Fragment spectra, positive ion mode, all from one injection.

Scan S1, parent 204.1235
60.0834/7 | 80.9478/7 | 84.0832/3 | 85.0291/83 (C4H5O2+ (C5H13NO2 lost)) | 120.9640/4 | 121.9702/5 | 144.1018/7 (C7H14NO2+ (C2H4O2 lost)) | 145.0501/13 (C6H9O4+ (C3H9N lost)) |
162.9472/4 | 204.1232/100 (C9H18NO4+ (precursor))
Best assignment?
Composition C9H18NO4+; not identified further. (p = 1.00). It comes off at 0.4 min.

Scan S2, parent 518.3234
60.0815/1 | 86.0974/1 | 104.1084/4 | 124.9976/3 | 184.0741/23 (C5H15NO4P+) | 240.2345/3 | 335.2571/2 (C21H35O3+ (C5H14NO4P lost)) | 421.3597/5 |
438.3595/2 (C26H48NO4+ (HPO3 lost)) | 438.3843/6 | 500.3132/10 (C26H47NO6P+ (H2O lost)) | 501.2085/2 | 518.3256/100 (C26H49NO7P+ (precursor))
What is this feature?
[M+H]+ of LPC 18:3, C26H48NO7P (rule-based lipid annotation). It comes off at 1.2 min.

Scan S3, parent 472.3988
59.0582/5 | 69.0704/2 | 97.1005/2 | 100.1129/74 | 195.0340/12 | 338.2010/11 | 338.2204/4 | 377.3385/6 |
391.3598/16 (C26H47O2+ (CH7NO3 lost)) | 395.3458/8 | 401.3380/17 | 412.2578/4 | 419.3525/40 (C27H47O3+ (2 H2O + NH3 lost)) | 437.3634/26 (C27H49O4+ (H2O + NH3 lost)) | 455.3707/44 (C27H51O5+ (NH3 lost)) | 472.4024/100 (C27H54NO5+ (precursor))
Which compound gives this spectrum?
Composition C27H54NO5+; not identified further. (p = 0.97). It comes off at 1.4 min.

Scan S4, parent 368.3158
57.0700/10 (C4H9+) | 81.0719/13 | 83.0844/6 (C6H11+) | 95.0854/20 (C7H11+) | 100.1111/7 (C6H14N+) | 110.9784/22 | 113.0593/11 (C6H9O2+) | 135.1145/8 |
149.0216/19 | 165.1276/18 (C11H17O+) | 175.1447/9 | 208.1665/5 | 211.1717/10 | 228.1877/10 | 259.2044/22 | 267.1595/71 |
278.0034/17 | 285.1816/6 | 333.2782/82 (C22H37O2+ (H2O + NH3 lost)) | 333.3013/19 (C22H39NO+•) | 350.3036/93 (C22H40NO2+ (H2O lost)) | 351.2807/20 | 351.2948/32 | 368.3181/100 (C22H42NO3+ (precursor))
What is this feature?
Composition C22H42NO3+; not identified further. (p = 0.95). It comes off at 1.6 min.
Candidates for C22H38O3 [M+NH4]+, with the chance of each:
3,4-Dimethyl-5-pentyl-2-furanundecanoic acid, CCCCCc1oc(CCCCCCCCCCC(=O)O)c(C)c1C, p=8%
CC(O)C1(O)CC2C3CCC4(C)CC(O)CCC4(C)C3CCC2(C)C1, p=3%
not listed, p=89%

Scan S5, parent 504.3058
89.0593/2 | 93.0679/1 | 104.1069/3 (C5H14NO+) | 105.0706/1 | 107.0890/2 | 121.0673/1 | 124.9975/2 | 133.0836/3 |
163.1460/2 | 165.0888/1 | 178.1236/1 | 184.0719/10 (C5H15NO4P+) | 221.1437/1 | 247.2006/2 | 248.2080/2 | 289.2480/4 |
361.2081/5 | 361.2284/1 | 363.2891/30 (C23H39O3+ (C2H8NO4P lost)) | 363.3183/3 | 407.3451/2 | 443.9865/2 | 444.0207/2 | 445.2689/3 (C23H42O6P+ (C2H5NO lost)) |
478.3279/2 | 486.2906/16 | 486.3073/4 | 487.3518/39 | 504.3132/100 (C25H47NO7P+ (precursor))
Which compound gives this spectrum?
Precursor ion composition C25H47NO7P+; no structure assigned. It comes off at 1.7 min.

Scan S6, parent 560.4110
86.0962/1 | 89.0603/2 | 131.0683/1 | 133.0855/4 | 165.0933/2 | 177.1126/2 | 209.1185/1 | 221.1317/1 |
261.2201/4 (C18H29O+) | 305.2514/6 | 315.1740/1 | 349.2736/2 | 359.2019/2 | 403.2333/14 (C20H35O8+ (C10H23N lost)) | 456.2203/1 | 459.2443/1 |
499.3652/1 | 501.2350/6 | 518.3199/1 | 543.3863/37 (C30H55O8+ (NH3 lost)) | 560.4160/100 (C30H58NO8+ (precursor))
Best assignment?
C30H58NO8+; most likely C30H54O8 as [M+NH4]+. No structure assigned. (p = 0.94). It comes off at 1.7 min.
Candidates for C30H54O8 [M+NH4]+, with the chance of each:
CCCCCCCCCCc1ccc(OCCOCCOCCOCCOCCOCCOCCO)cc1 (in silico), p=11%
CCCCCCCC(C)(C)c1ccc(OCCOCCOCCOCCOCCOCCOCCO)cc1 (in silico), p=4%
not listed, p=85%

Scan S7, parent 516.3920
89.0604/3 | 104.1064/1 | 121.0653/4 (C8H9O+) | 133.0859/6 | 147.0793/2 | 165.0910/5 (C10H13O2+) | 177.1115/3 | 209.1168/3 (C12H17O3+) |
261.2221/6 (C18H29O+) | 305.2483/9 | 315.1796/2 | 349.2745/2 | 359.2050/26 (C18H31O7+ (C10H23N lost)) | 445.3933/1 | 457.1834/2 | 481.3879/1 |
499.3613/59 (C28H51O7+ (NH3 lost)) | 514.7281/2 | 516.3879/100 (C28H54NO7+ (precursor))
What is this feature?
C28H54NO7+; most likely C28H50O7 as [M+NH4]+. No structure assigned. (p = 0.96). It comes off at 1.8 min.
Candidates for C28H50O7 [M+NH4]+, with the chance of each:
CCCCCCCCCCc1ccc(OCCOCCOCCOCCOCCOCCO)cc1, p=19%
not listed, p=81%

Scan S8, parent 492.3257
195.0288/3 | 215.1425/2 | 251.0483/24 | 251.2038/2 | 297.2331/7 | 298.2418/9 | 303.2279/2 | 307.1078/32 (C16H20O4P+ (C12H27N lost)) |
319.1917/2 | 321.0288/7 | 321.0383/3 | 363.1735/55 (C20H28O4P+ (C8H19N lost)) | 377.0867/7 | 419.2359/53 (C24H36O4P+ (C4H11N lost)) | 433.1375/3 | 433.1577/11 |
433.2523/2 | 439.3576/6 | 457.3697/5 | 475.1973/8 | 475.2141/4 | 475.2968/100 (C28H44O4P+ (NH3 lost)) | 475.3746/12
Which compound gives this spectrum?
C28H47NO4P+; most likely C28H43O4P as [M+NH4]+. No structure assigned. (p = 0.90). It comes off at 2.0 min.
Candidates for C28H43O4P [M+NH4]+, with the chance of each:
bis(2,4-ditert-butylphenyl) hydrogen phosphate, CC(C)(C)c1ccc(OP(=O)(O)Oc2ccc(C(C)(C)C)cc2C(C)(C)C)c(C(C)(C)C)c1, p=31%
bis(2,3-ditert-butylphenyl) hydrogen phosphate, CC(C)(C)c1cccc(OP(=O)(O)Oc2cccc(C(C)(C)C)c2C(C)(C)C)c1C(C)(C)C, p=5%
bis(2,6-ditert-butylphenyl) hydrogen phosphate, CC(C)(C)c1cccc(C(C)(C)C)c1OP(=O)(O)Oc1c(C(C)(C)C)cccc1C(C)(C)C, p=4%
not listed, p=60%

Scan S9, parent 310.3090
81.0706/1 | 228.2324/65 (C14H30NO+ (C6H10 lost)) | 293.1776/11 | 310.3105/100 (C20H40NO+ (precursor))
Identity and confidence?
C20H40NO+; most likely C20H39NO as [M+H]+. No structure assigned. (p = 0.99). It comes off at 3.3 min.
Candidates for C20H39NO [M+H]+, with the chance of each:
N-cyclohexyltetradecanamide, CCCCCCCCCCCCCC(=O)NC1CCCCC1, p=41%
not listed, p=59%

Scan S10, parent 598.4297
405.3719/100 (C27H49O2+ (C6H11NO6 lost)) | 429.3717/6 (C29H49O2+ (C4H11NO6 lost)) | 447.3831/3 | 470.3736/3 | 471.3840/2 | 527.3741/2 | 545.3818/14 (C33H53O6+ (2 H2O + NH3 lost)) | 545.4921/2 |
563.4980/2 | 581.4041/7 (C33H57O8+ (NH3 lost)) | 598.4307/27 (C33H60NO8+ (precursor))
Best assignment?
C33H60NO8+; most likely C33H56O8 as [M+NH4]+. No structure assigned. (p = 0.95). It comes off at 3.9 min.
Candidates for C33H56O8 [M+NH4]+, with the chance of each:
CCCCCCCCCCCCCCCCCCCCCc1cc(O)cc(OC2OC(C(=O)O)C(O)C(O)C2O)c1 (in silico), p=21%
not listed, p=79%

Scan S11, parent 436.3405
71.0878/3 | 113.1272/2 | 149.0225/78 (C8H5O3+) | 167.0347/18 (C8H7O4+) | 249.2072/7 (C13H29O4+ (C13H17N lost)) | 261.1524/10 | 279.1633/19 | 383.2187/6 |
383.3237/3 | 391.2834/100 (C24H39O4+ (C2H7N lost)) | 419.2978/3 | 419.3623/7 | 436.3419/97 (C26H46NO4+ (precursor))
What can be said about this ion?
C26H46NO4+; most likely C26H42O4 as [M+NH4]+. No structure assigned. Class: Benzene and substituted derivatives. (p = 0.94). It comes off at 4.2 min.

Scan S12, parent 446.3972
140.0792/2 | 164.1065/4 | 175.0970/3 | 203.1303/2 | 428.3868/100 (C29H50NO+ (H2O lost)) | 446.3997/34 (C29H52NO2+ (precursor))
Which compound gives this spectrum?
Best ion formula, uncertain: C29H52NO2+. (p = 0.73). It comes off at 5.2 min.
Candidates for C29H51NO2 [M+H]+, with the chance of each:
Cc1c(C)c2c(c(C)c1NO)CCC(C)(CCCC(C)CCCC(C)CCCC(C)C)O2, p=10%
Cc1c(N)c(C)c2c(c1CO)OC(C)(CCCC(C)CCCC(C)CCCC(C)C)CC2 (in silico), p=4%
not listed, p=86%

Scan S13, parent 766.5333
146.9826/1 (C2H5NaO4P+) | 184.0729/4 | 561.4871/3 | 583.4680/10 | 625.5087/2 | 703.5867/1 | 707.4601/14 (C38H69NaO8P+ (C3H9N lost)) | 708.5450/4 |
725.5448/1 | 732.5421/1 | 766.5362/100 (C41H78NNaO8P+ (precursor))
Which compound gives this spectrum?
Composition C41H78NNaO8P+; not identified further. (p = 0.98). It comes off at 6.2 min.

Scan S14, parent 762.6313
86.0975/2 | 125.0000/5 (C2H6O4P+) | 184.0729/100 (C5H15NO4P+) | 185.0760/55 | 186.0777/27 | 760.1437/10
Best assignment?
Level 3: PC O-35:0 | C43H88NO7P | [M+H]+. Only the total of carbons and double bonds is known. It comes off at 6.9 min.

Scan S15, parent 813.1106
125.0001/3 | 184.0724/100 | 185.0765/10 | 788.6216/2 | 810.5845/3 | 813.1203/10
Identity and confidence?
No confident match or formula. It comes off at 7.7 min.

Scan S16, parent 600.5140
59.0630/2 | 133.0869/2 | 155.1523/3 | 183.1738/4 (C12H23O+) | 299.2569/10 (C18H35O3+) | 309.2757/14 | 327.2522/22 (C19H35O4+) | 339.2874/4 (C21H39O3+) |
355.2827/29 (C21H39O4+) | 383.3152/72 (C23H43O4+) | 411.3500/9 (C25H47O4+ (C10H23NO2 lost)) | 415.2555/5 | 439.3765/43 (C27H51O4+ (C8H19NO2 lost)) | 467.4090/17 (C29H55O4+ (C6H15NO2 lost)) | 495.4458/7 (C34H57NO+•) | 522.5983/2 |
565.5059/22 | 565.5211/9 | 583.4487/5 | 583.5276/15 | 600.5204/100 (C35H70NO6+ (precursor))
What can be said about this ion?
Composition C35H70NO6+; not identified further. (p = 1.00). It comes off at 7.9 min.

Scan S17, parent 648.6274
252.2693/3 | 262.2537/15 (C18H32N+) | 264.2695/31 (C18H34N+) | 280.2650/2 | 282.2802/5 (C18H36NO+) | 600.6083/3 | 612.6062/11 (C42H78NO+ (2 H2O lost)) | 630.6187/100 (C42H80NO2+ (H2O lost)) |
648.6281/24 (C42H82NO3+ (precursor))
Which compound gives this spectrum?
Cer 42:2;O2, C42H81NO3, [M+H]+; ceramide by its class-specific fragments. Only the total of carbons and double bonds is known. It comes off at 8.6 min.

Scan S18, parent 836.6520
184.0740/63 (C5H15NO4P+) | 203.1798/5 (C15H23+) | 211.0330/15 | 211.1093/5 (C8H20O4P+) | 212.1986/5 | 361.2731/93 (C23H37O3+) | 441.2410/5 | 476.3856/100 (C26H55NO4P+) |
484.2828/13 (C25H43NO6P+) | 695.6289/47 | 695.6638/6 | 777.5670/28 | 833.9784/8
What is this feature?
Composition C49H91NO7P+; not identified further. Class: Glycerophospholipids. (p = 0.97). It comes off at 8.9 min.

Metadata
Source: Homo sapiens
Study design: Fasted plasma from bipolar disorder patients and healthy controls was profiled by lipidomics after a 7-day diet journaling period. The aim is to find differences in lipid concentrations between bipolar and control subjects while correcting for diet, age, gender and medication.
Clinical group: bipolar disorder (type I)
Method: positive mode QTOF
Material: fasted plasma
Dataset: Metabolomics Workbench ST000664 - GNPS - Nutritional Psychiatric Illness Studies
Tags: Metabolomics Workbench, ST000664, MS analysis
